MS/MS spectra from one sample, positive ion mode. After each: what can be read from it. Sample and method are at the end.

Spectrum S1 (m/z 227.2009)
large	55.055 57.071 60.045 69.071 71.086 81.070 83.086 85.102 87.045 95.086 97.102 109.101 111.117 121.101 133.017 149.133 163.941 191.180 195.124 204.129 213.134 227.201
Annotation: Likely formula C14H26O2 ([M+H]+, ion C14H27O2+). RT = 2199 s.
Assigned peaks: 55.055 = C4H7+; 57.071 = C4H9+; 69.071 = C5H9+; 71.086 = C5H11+; 81.070 = C6H9+; 83.086 = C6H11+; 85.102 = C6H13+; 87.045 = C4H7O2+; 95.086 = C7H11+; 97.102 = C7H13+; 109.101 = C8H13+; 111.117 = C8H15+; 121.101 = C9H13+; 149.133 = C11H17+ (loss of C3H10O2); 191.180 = C14H23+ (loss of 2 H2O); 227.201 = C14H27O2+ precursor

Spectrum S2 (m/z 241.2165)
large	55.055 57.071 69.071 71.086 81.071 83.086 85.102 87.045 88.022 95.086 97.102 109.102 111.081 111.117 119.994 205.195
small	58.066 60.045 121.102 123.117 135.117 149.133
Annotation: Ion formula C15H29O2+; adduct and structure open. RT = 2202 s.
Assigned peaks: 55.055 = C4H7+; 57.071 = C4H9+; 69.071 = C5H9+; 71.086 = C5H11+; 81.071 = C6H9+; 83.086 = C6H11+; 85.102 = C6H13+; 87.045 = C4H7O2+; 95.086 = C7H11+; 97.102 = C7H13+; 109.102 = C8H13+; 111.081 = C7H11O+; 111.117 = C8H15+; 121.102 = C9H13+; 123.117 = C9H15+; 205.195 = C15H25+ (loss of 2 H2O)

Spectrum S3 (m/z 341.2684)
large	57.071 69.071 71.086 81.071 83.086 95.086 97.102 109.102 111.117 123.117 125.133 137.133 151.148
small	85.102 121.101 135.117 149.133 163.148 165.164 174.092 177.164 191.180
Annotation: Ion formula probably C20H37O4+. RT = 2207 s.
Assigned peaks: 57.071 = C4H9+; 69.071 = C5H9+; 71.086 = C5H11+; 81.071 = C6H9+; 83.086 = C6H11+; 85.102 = C6H13+; 95.086 = C7H11+; 97.102 = C7H13+; 109.102 = C8H13+; 111.117 = C8H15+; 121.101 = C9H13+; 123.117 = C9H15+; 125.133 = C9H17+; 135.117 = C10H15+; 137.133 = C10H17+; 149.133 = C11H17+; 151.148 = C11H19+; 163.148 = C12H19+; 165.164 = C12H21+; 177.164 = C13H21+; 191.180 = C14H23+

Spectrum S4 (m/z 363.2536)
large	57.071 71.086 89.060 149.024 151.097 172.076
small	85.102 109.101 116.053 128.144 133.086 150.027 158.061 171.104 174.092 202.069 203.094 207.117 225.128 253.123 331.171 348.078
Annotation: Likely formula C22H34O4 ([M+H]+, ion C22H35O4+). Class: Benzene and substituted derivatives. RT = 2209 s.
Chance of each structure for C22H34O4 [M+H]+: Diisoheptyl phthalate, CC(C)CCCCOC(=O)c1ccccc1C(=O)OCCCCC(C)C, p=25%; Diheptyl phthalate, CCCCCCCOC(=O)c1ccccc1C(=O)OCCCCCCC, p=10%; bis(2-ethylpentyl) benzene-1,2-dicarboxylate, CCCC(CC)COC(=O)c1ccccc1C(=O)OCC(CC)CCC, p=3%; bis(2,4-dimethylpentan-3-yl) benzene-1,2-dicarboxylate, CC(C)C(OC(=O)c1ccccc1C(=O)OC(C(C)C)C(C)C)C(C)C, p=3%; bis(3-ethylpentan-3-yl) benzene-1,2-dicarboxylate, CCC(CC)(CC)OC(=O)c1ccccc1C(=O)OC(CC)(CC)CC, p=3%; other, p=56%
Assigned peaks: 57.071 = C4H9+; 71.086 = C5H11+; 85.102 = C6H13+; 149.024 = C8H5O3+; 151.097 = C6H15O4+

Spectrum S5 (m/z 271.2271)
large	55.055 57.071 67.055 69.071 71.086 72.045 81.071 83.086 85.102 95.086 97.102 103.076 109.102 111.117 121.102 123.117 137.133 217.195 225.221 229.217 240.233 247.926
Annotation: Ion formula C16H31O3+; adduct and structure open. RT = 2210 s.
Assigned peaks: 55.055 = C4H7+; 57.071 = C4H9+; 67.055 = C5H7+; 69.071 = C5H9+; 71.086 = C5H11+; 81.071 = C6H9+; 83.086 = C6H11+; 85.102 = C6H13+; 95.086 = C7H11+; 97.102 = C7H13+; 103.076 = C5H11O2+; 109.102 = C8H13+; 111.117 = C8H15+; 121.102 = C9H13+; 123.117 = C9H15+; 137.133 = C10H17+; 229.217 = C14H29O2+ (loss of C2H2O)

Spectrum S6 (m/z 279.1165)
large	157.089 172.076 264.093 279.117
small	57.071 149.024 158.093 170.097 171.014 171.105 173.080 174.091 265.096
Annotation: Likely formula C14H18N2O2S ([M+H]+, ion C14H19N2O2S+). Class: Naphthalenes. RT = 2211 s.
Chance of each structure for C14H18N2O2S [M+H]+: 5-(dimethylamino)-N,N-dimethylnaphthalene-1-sulfonamide, CN(C)c1cccc2c(S(=O)(=O)N(C)C)cccc12, p=21%; 5-(dimethylamino)-N-ethylnaphthalene-1-sulfonamide, CCNS(=O)(=O)c1cccc2c(N(C)C)cccc12, p=17%; other, p=62%
Assigned peaks: 57.071 = C4H9+; 157.089 = C11H11N+•; 172.076 = C11H10NO+; 264.093 = C13H16N2O2S+•; 279.117 = C14H19N2O2S+ precursor

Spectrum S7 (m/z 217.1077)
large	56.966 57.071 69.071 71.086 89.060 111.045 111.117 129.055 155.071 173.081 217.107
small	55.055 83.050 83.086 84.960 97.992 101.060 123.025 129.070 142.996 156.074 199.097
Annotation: Ion formula C10H17O5+; adduct and structure open. RT = 2211 s.
Assigned peaks: 55.055 = C4H7+; 57.071 = C4H9+; 69.071 = C5H9+; 71.086 = C5H11+; 83.050 = C5H7O+; 83.086 = C6H11+; 89.060 = C4H9O2+; 101.060 = C5H9O2+; 111.045 = C6H7O2+; 111.117 = C8H15+; 129.055 = C6H9O3+ (loss of C4H8O2); 155.071 = C8H11O3+ (loss of C2H6O2); 173.081 = C8H13O4+ (loss of C2H4O); 199.097 = C10H15O4+ (loss of H2O); 217.107 = C10H17O5+ precursor

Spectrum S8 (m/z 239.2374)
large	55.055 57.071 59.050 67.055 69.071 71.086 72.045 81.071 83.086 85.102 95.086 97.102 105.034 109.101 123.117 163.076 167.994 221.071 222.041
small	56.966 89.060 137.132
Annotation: Ion formula C16H31O+; adduct and structure open. Class: Fatty Acyls. RT = 2212 s.
Assigned peaks: 55.055 = C4H7+; 57.071 = C4H9+; 59.050 = C3H7O+; 67.055 = C5H7+; 69.071 = C5H9+; 71.086 = C5H11+; 81.071 = C6H9+; 83.086 = C6H11+; 85.102 = C6H13+; 95.086 = C7H11+; 97.102 = C7H13+; 109.101 = C8H13+; 123.117 = C9H15+

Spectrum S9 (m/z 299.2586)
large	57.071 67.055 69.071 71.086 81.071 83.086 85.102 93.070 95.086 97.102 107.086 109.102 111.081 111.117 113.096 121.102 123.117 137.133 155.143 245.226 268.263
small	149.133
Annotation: Ion formula C18H35O3+; adduct and structure open. Class: Fatty Acyls. RT = 2214 s.
Assigned peaks: 57.071 = C4H9+; 67.055 = C5H7+; 69.071 = C5H9+; 71.086 = C5H11+; 81.071 = C6H9+; 83.086 = C6H11+; 85.102 = C6H13+; 93.070 = C7H9+; 95.086 = C7H11+; 97.102 = C7H13+; 107.086 = C8H11+; 109.102 = C8H13+; 111.081 = C7H11O+; 111.117 = C8H15+; 113.096 = C7H13O+; 121.102 = C9H13+; 123.117 = C9H15+; 137.133 = C10H17+; 149.133 = C11H17+; 155.143 = C10H19O+

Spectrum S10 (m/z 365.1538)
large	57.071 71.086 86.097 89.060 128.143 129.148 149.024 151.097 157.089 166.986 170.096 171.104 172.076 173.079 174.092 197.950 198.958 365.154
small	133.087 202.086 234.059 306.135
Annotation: Likely formula C18H24N2O4S ([M+H]+, ion C18H25N2O4S+). RT = 2215 s.
Chance of each structure for C18H24N2O4S [M+H]+: CC(C)CC(NS(=O)(=O)c1cccc2c(N(C)C)cccc12)C(=O)O, p=8%; CCC(C)C(NS(=O)(=O)c1cccc2c(N(C)C)cccc12)C(=O)O, p=7%; other, p=85%
Assigned peaks: 57.071 = C4H9+; 71.086 = C5H11+; 86.097 = C5H12N+; 128.143 = C8H18N+; 149.024 = C8H5O3+; 151.097 = C6H15O4+; 157.089 = C11H11N+•; 172.076 = C11H10NO+; 234.059 = C12H12NO2S+; 365.154 = C18H25N2O4S+ precursor

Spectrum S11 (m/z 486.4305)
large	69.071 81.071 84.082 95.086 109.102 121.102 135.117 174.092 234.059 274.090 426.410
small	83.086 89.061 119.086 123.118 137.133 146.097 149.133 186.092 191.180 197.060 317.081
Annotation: Ion formula C32H56NO2+; adduct and structure open. RT = 2216 s.
Assigned peaks: 69.071 = C5H9+; 81.071 = C6H9+; 83.086 = C6H11+; 95.086 = C7H11+; 109.102 = C8H13+; 119.086 = C9H11+; 121.102 = C9H13+; 123.118 = C9H15+; 135.117 = C10H15+; 137.133 = C10H17+; 149.133 = C11H17+; 186.092 = C12H12NO+; 191.180 = C14H23+; 426.410 = C30H52N+ (loss of C2H4O2)

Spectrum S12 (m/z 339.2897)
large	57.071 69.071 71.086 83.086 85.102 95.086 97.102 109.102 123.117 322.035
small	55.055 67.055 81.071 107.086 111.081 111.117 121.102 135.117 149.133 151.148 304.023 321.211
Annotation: Ion formula C21H39O3+; adduct and structure open. RT = 2219 s.
Assigned peaks: 55.055 = C4H7+; 57.071 = C4H9+; 67.055 = C5H7+; 69.071 = C5H9+; 71.086 = C5H11+; 81.071 = C6H9+; 83.086 = C6H11+; 85.102 = C6H13+; 95.086 = C7H11+; 97.102 = C7H13+; 107.086 = C8H11+; 109.102 = C8H13+; 111.081 = C7H11O+; 111.117 = C8H15+; 121.102 = C9H13+; 123.117 = C9H15+; 135.117 = C10H15+; 149.133 = C11H17+; 151.148 = C11H19+

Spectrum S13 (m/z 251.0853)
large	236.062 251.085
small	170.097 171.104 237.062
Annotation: [M+H]+ of C12H14N2O2S: Dansylamide, CN(C)c1cccc2c(S(N)(=O)=O)cccc12, or an isomer much like it. Class: Naphthalenes. RT = 2220 s.
Chance of each structure for C12H14N2O2S [M+H]+: Dansylamide, CN(C)c1cccc2c(S(N)(=O)=O)cccc12, p=48%; other, p=52%
Assigned peaks: 236.062 = C11H12N2O2S+•; 251.085 = C12H15N2O2S+ precursor

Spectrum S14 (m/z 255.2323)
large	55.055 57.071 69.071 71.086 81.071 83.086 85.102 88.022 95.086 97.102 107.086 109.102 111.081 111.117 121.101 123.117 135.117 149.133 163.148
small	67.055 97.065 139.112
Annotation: Ion formula C16H31O2+; adduct and structure open. Class: Fatty Acyls. RT = 2220 s.
Assigned peaks: 55.055 = C4H7+; 57.071 = C4H9+; 67.055 = C5H7+; 69.071 = C5H9+; 71.086 = C5H11+; 81.071 = C6H9+; 83.086 = C6H11+; 85.102 = C6H13+; 95.086 = C7H11+; 97.065 = C6H9O+; 97.102 = C7H13+; 107.086 = C8H11+; 109.102 = C8H13+; 111.081 = C7H11O+; 111.117 = C8H15+; 121.101 = C9H13+; 123.117 = C9H15+; 135.117 = C10H15+; 139.112 = C9H15O+

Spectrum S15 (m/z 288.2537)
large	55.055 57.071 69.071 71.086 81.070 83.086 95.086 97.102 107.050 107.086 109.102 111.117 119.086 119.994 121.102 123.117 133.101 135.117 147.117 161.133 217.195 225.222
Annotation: Ion formula C16H34NO3+; adduct and structure open. RT = 2221 s.
Assigned peaks: 55.055 = C4H7+; 57.071 = C4H9+; 69.071 = C5H9+; 71.086 = C5H11+; 81.070 = C6H9+; 83.086 = C6H11+; 95.086 = C7H11+; 97.102 = C7H13+; 107.050 = C7H7O+; 107.086 = C8H11+; 109.102 = C8H13+; 111.117 = C8H15+; 119.086 = C9H11+; 121.102 = C9H13+; 123.117 = C9H15+; 133.101 = C10H13+; 135.117 = C10H15+; 147.117 = C11H15+; 225.222 = C15H29O+ (loss of CH5NO2)

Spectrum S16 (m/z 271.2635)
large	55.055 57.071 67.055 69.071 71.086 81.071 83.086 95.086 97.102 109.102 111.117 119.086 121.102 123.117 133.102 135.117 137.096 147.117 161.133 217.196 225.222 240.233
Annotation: Likely formula C17H34O2 ([M+H]+, ion C17H35O2+). Class: Fatty Acyls. RT = 2222 s.
Assigned peaks: 55.055 = C4H7+; 57.071 = C4H9+; 67.055 = C5H7+; 69.071 = C5H9+; 71.086 = C5H11+; 81.071 = C6H9+; 83.086 = C6H11+; 95.086 = C7H11+; 97.102 = C7H13+; 109.102 = C8H13+; 111.117 = C8H15+; 121.102 = C9H13+; 123.117 = C9H15+; 135.117 = C10H15+; 225.222 = C15H29O+ (loss of C2H6O)

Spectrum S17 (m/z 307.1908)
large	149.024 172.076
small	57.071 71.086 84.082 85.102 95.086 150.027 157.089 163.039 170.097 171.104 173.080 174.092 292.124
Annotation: Likely formula C18H26O4 ([M+H]+, ion C18H27O4+). Class: Benzene and substituted derivatives. RT = 2223 s.
Assigned peaks: 57.071 = C4H9+; 71.086 = C5H11+; 149.024 = C8H5O3+; 163.039 = C9H7O3+

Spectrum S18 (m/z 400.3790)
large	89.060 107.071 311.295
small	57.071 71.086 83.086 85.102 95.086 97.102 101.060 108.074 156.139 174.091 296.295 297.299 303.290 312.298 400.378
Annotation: Ion formula C24H50NO3+; adduct and structure open. RT = 2223 s.
Chance of each structure for C24H50NO3 [M]+: 2-hydroxyethyl-dimethyl-(2-octadecanoyloxyethyl)azanium, CCCCCCCCCCCCCCCCCC(=O)OCC[N+](C)(C)CCO, p=37%; other, p=63%
Assigned peaks: 57.071 = C4H9+; 71.086 = C5H11+; 85.102 = C6H13+; 107.071 = C4H11O3+; 156.139 = C9H18NO+; 311.295 = C20H39O2+ (loss of C4H11NO); 400.378 = C24H50NO3+ precursor

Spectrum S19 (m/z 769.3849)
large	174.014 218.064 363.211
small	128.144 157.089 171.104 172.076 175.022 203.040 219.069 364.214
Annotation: Unknown. RT = 2232 s

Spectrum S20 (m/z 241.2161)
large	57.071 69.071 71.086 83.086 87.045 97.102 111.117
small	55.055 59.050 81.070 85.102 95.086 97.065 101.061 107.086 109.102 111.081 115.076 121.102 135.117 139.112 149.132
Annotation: Likely formula C15H28O2 ([M+H]+, ion C15H29O2+). RT = 2244 s.
Assigned peaks: 55.055 = C4H7+; 57.071 = C4H9+; 59.050 = C3H7O+; 69.071 = C5H9+; 71.086 = C5H11+; 81.070 = C6H9+; 83.086 = C6H11+; 85.102 = C6H13+; 87.045 = C4H7O2+; 95.086 = C7H11+; 97.065 = C6H9O+; 97.102 = C7H13+; 101.061 = C5H9O2+; 107.086 = C8H11+; 109.102 = C8H13+; 111.081 = C7H11O+; 111.117 = C8H15+; 115.076 = C6H11O2+; 121.102 = C9H13+; 139.112 = C9H15O+

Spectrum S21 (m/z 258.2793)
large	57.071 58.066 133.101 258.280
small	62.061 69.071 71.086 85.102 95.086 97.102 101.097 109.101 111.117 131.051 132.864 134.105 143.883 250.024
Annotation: Ion formula probably C16H36NO+. RT = 2251 s.
Assigned peaks: 57.071 = C4H9+; 58.066 = C3H8N+; 62.061 = C2H8NO+; 69.071 = C5H9+; 71.086 = C5H11+; 85.102 = C6H13+; 95.086 = C7H11+; 97.102 = C7H13+; 101.097 = C6H13O+; 109.101 = C8H13+; 111.117 = C8H15+; 258.280 = C16H36NO+ precursor

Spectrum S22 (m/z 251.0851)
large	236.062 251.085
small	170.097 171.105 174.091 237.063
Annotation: [M+H]+ of C12H14N2O2S: Dansylamide, CN(C)c1cccc2c(S(N)(=O)=O)cccc12, or an isomer much like it. Class: Naphthalenes. RT = 2253 s.
Chance of each structure for C12H14N2O2S [M+H]+: Dansylamide, CN(C)c1cccc2c(S(N)(=O)=O)cccc12, p=48%; other, p=52%
Assigned peaks: 236.062 = C11H12N2O2S+•; 251.085 = C12H15N2O2S+ precursor

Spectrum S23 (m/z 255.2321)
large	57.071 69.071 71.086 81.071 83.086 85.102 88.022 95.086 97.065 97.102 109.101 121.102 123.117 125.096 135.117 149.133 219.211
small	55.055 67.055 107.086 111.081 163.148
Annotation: Ion formula C16H31O2+; adduct and structure open. Class: Fatty Acyls. RT = 2253 s.
Assigned peaks: 55.055 = C4H7+; 57.071 = C4H9+; 67.055 = C5H7+; 69.071 = C5H9+; 71.086 = C5H11+; 81.071 = C6H9+; 83.086 = C6H11+; 85.102 = C6H13+; 95.086 = C7H11+; 97.065 = C6H9O+; 97.102 = C7H13+; 107.086 = C8H11+; 109.101 = C8H13+; 111.081 = C7H11O+; 121.102 = C9H13+; 123.117 = C9H15+; 125.096 = C8H13O+; 135.117 = C10H15+; 219.211 = C16H27+ (loss of 2 H2O)

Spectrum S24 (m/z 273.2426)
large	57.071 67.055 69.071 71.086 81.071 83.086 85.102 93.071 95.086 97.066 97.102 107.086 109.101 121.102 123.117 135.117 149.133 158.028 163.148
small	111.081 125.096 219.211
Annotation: Likely formula C16H32O3 ([M+H]+, ion C16H33O3+). Class: Fatty Acyls. RT = 2256 s.
Assigned peaks: 57.071 = C4H9+; 67.055 = C5H7+; 69.071 = C5H9+; 71.086 = C5H11+; 81.071 = C6H9+; 83.086 = C6H11+; 85.102 = C6H13+; 93.071 = C7H9+; 95.086 = C7H11+; 97.066 = C6H9O+; 97.102 = C7H13+; 107.086 = C8H11+; 109.101 = C8H13+; 111.081 = C7H11O+; 121.102 = C9H13+; 123.117 = C9H15+; 125.096 = C8H13O+; 135.117 = C10H15+; 149.133 = C11H17+; 219.211 = C16H27+ (loss of 3 H2O)

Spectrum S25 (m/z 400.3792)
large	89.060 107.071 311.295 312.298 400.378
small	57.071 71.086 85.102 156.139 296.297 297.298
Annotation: Ion formula C24H50NO3+; adduct and structure open. RT = 2257 s.
Chance of each structure for C24H50NO3 [M]+: 2-hydroxyethyl-dimethyl-(2-octadecanoyloxyethyl)azanium, CCCCCCCCCCCCCCCCCC(=O)OCC[N+](C)(C)CCO, p=37%; other, p=63%
Assigned peaks: 57.071 = C4H9+; 71.086 = C5H11+; 85.102 = C6H13+; 107.071 = C4H11O3+; 156.139 = C9H18NO+; 311.295 = C20H39O2+ (loss of C4H11NO); 400.378 = C24H50NO3+ precursor

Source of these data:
Source given for the study: environmental samples
Run details: material: fracking fluid; method: amino acid targeted analysis
Study: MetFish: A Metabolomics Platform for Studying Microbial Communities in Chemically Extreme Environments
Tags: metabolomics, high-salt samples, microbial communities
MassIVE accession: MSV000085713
